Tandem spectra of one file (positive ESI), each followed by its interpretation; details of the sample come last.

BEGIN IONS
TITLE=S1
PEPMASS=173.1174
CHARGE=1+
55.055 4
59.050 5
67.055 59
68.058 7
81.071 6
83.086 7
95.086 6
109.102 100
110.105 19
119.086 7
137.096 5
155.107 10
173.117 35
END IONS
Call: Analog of FA 9:2; mass difference +18.0106, +H2O. (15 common, 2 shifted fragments) That gives C9H17O3+. Reads as water added: a hydrated form, or a less dehydrated ion of the same compound. The link is tentative. It comes off at 11.7 min.
Peak formulas, by exact mass: 55.055: C4H7+; 59.050: C3H7O+; 67.055: C5H7+; 81.071: C6H9+ loss of C3H8O3; 83.086: C6H11+ loss of C3H6O3; 95.086: C7H11+ loss of C2H6O3; 109.102: C8H13+ loss of CH2O2 + H2O; 119.086: C9H11+ loss of 3 H2O; 155.107: C9H15O2+ loss of H2O; 173.117: C9H17O3+ precursor

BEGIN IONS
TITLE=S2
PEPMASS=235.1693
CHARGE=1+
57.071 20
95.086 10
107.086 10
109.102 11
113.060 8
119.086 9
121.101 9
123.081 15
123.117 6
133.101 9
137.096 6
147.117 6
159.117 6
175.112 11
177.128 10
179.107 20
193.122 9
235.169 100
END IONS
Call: Ion C15H23O2+, likely [M+H]+ of C15H22O2; structure open. (p = 0.73). It comes off at 11.7 min.
Peak formulas, by exact mass: 57.071: C4H9+; 95.086: C7H11+; 107.086: C8H11+; 109.102: C8H13+; 113.060: C6H9O2+; 119.086: C9H11+; 147.117: C11H15+ loss of C4H8O2; 159.117: C12H15+ loss of C3H8O2; 175.112: C12H15O+ loss of C3H8O; 177.128: C12H17O+ loss of C3H6O; 179.107: C11H15O2+ loss of C4H8; 193.122: C12H17O2+ loss of C3H6; 235.169: C15H23O2+ precursor
Possible structures for C15H22O2 [M+H]+ (probability): 3,5-Ditert-butyl-4-hydroxybenzaldehyde, CC(C)(C)c1cc(C=O)cc(C(C)(C)C)c1O (0.09); 3,5-Di-tert-butylsalicylaldehyde, CC(C)(C)c1cc(C=O)c(O)c(C(C)(C)C)c1 (0.05); other (0.86)

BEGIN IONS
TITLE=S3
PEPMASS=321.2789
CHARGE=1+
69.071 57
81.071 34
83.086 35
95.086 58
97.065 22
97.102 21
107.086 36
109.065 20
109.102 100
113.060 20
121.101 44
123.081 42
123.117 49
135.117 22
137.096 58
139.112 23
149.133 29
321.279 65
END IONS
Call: The ion is C21H37O2+. (p = 0.99). It comes off at 11.7 min.
Peak formulas, by exact mass: 69.071: C5H9+; 81.071: C6H9+; 83.086: C6H11+; 95.086: C7H11+; 97.065: C6H9O+; 97.102: C7H13+; 107.086: C8H11+; 109.065: C7H9O+; 109.102: C8H13+; 113.060: C6H9O2+; 139.112: C9H15O+; 149.133: C11H17+; 321.279: C21H37O2+ precursor

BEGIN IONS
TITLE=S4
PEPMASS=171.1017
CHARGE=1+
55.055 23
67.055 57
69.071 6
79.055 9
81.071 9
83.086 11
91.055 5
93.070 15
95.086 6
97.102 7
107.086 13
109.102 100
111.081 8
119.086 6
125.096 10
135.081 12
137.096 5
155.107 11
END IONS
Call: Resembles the [M+H]+ spectrum of FA 9:2 (m/z 155.1067); the precursor differs by +O. (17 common, 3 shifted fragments) Ion C9H15O3+, neutral C9H14O3. Reads as an extra oxygen (hydroxylated or oxidized form). Treat the relationship as a lead only. It comes off at 11.7 min.
Peak formulas, by exact mass: 55.055: C4H7+; 67.055: C5H7+; 69.071: C5H9+; 79.055: C6H7+ loss of C3H8O3; 81.071: C6H9+ loss of C3H6O3; 83.086: C6H11+ loss of C3H4O3; 91.055: C7H7+ loss of C2H8O3; 93.070: C7H9+ loss of C2H6O3; 95.086: C7H11+ loss of C2H4O3; 107.086: C8H11+ loss of CH2O2 + H2O; 109.102: C8H13+ loss of CH2O3; 111.081: C7H11O+ loss of C2H4O2; 135.081: C9H11O+ loss of 2 H2O

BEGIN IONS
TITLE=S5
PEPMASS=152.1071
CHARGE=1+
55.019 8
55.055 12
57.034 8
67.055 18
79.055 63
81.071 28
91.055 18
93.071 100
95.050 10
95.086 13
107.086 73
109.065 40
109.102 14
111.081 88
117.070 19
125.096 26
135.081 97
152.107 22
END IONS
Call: The ion is C9H14NO+. (p = 1.00). It comes off at 11.7 min.
Peak formulas, by exact mass: 55.019: C3H3O+ loss of C6H11N; 55.055: C4H7+ loss of C5H7NO; 57.034: C3H5O+ loss of C6H9N; 67.055: C5H7+ loss of C4H7NO; 79.055: C6H7+ loss of C3H7NO; 81.071: C6H9+ loss of C3H5NO; 91.055: C7H7+ loss of C2H7NO; 93.071: C7H9+ loss of C2H5NO; 95.050: C6H7O+ loss of C3H7N; 95.086: C7H11+ loss of C2H3NO; 107.086: C8H11+ loss of CH3NO; 109.065: C7H9O+ loss of C2H5N; 109.102: C8H13+ loss of HNCO; 111.081: C7H11O+ loss of C2H3N; 117.070: C9H9+ loss of H2O + NH3; 135.081: C9H11O+ loss of NH3; 152.107: C9H14NO+ precursor

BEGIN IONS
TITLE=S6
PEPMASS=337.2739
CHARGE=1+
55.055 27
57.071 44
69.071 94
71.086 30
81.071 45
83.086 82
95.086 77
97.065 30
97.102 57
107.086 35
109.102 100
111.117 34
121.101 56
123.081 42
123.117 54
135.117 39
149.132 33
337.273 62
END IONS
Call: The ion is C21H37O3+. (p = 0.99). It comes off at 11.8 min.
Peak formulas, by exact mass: 55.055: C4H7+; 57.071: C4H9+; 69.071: C5H9+; 71.086: C5H11+; 81.071: C6H9+; 83.086: C6H11+; 95.086: C7H11+; 97.065: C6H9O+; 97.102: C7H13+; 107.086: C8H11+; 109.102: C8H13+; 111.117: C8H15+; 149.132: C11H17+; 337.273: C21H37O3+ precursor

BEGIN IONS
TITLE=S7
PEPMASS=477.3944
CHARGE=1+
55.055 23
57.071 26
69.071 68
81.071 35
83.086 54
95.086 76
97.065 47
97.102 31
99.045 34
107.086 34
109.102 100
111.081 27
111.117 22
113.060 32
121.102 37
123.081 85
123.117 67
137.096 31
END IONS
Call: Ion C30H53O4+, likely [M+H]+ of C30H52O4; structure open. (p = 0.83). It comes off at 11.9 min.
Peak formulas, by exact mass: 55.055: C4H7+; 57.071: C4H9+; 69.071: C5H9+; 81.071: C6H9+; 83.086: C6H11+; 95.086: C7H11+; 97.065: C6H9O+; 97.102: C7H13+; 99.045: C5H7O2+; 107.086: C8H11+; 109.102: C8H13+; 111.081: C7H11O+; 111.117: C8H15+; 113.060: C6H9O2+

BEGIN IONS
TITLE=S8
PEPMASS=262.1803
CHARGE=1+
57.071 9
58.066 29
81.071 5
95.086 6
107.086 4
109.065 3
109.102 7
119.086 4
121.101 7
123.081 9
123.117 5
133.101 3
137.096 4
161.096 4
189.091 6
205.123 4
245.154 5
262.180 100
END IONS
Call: The ion is C16H24NO2+. (p = 0.99). It comes off at 12.0 min.
Peak formulas, by exact mass: 57.071: C4H9+; 58.066: C3H8N+; 81.071: C6H9+; 95.086: C7H11+; 107.086: C8H11+; 109.065: C7H9O+; 109.102: C8H13+; 119.086: C9H11+; 161.096: C11H13O+; 189.091: C12H13O2+ loss of C4H11N; 205.123: C13H17O2+ loss of C3H7N; 245.154: C16H21O2+ loss of NH3; 262.180: C16H24NO2+ precursor

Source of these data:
Source given for the study: environmental samples
Method: laboratory 12
Extract: PPL solid-phase extraction
Material: algae extract
Project: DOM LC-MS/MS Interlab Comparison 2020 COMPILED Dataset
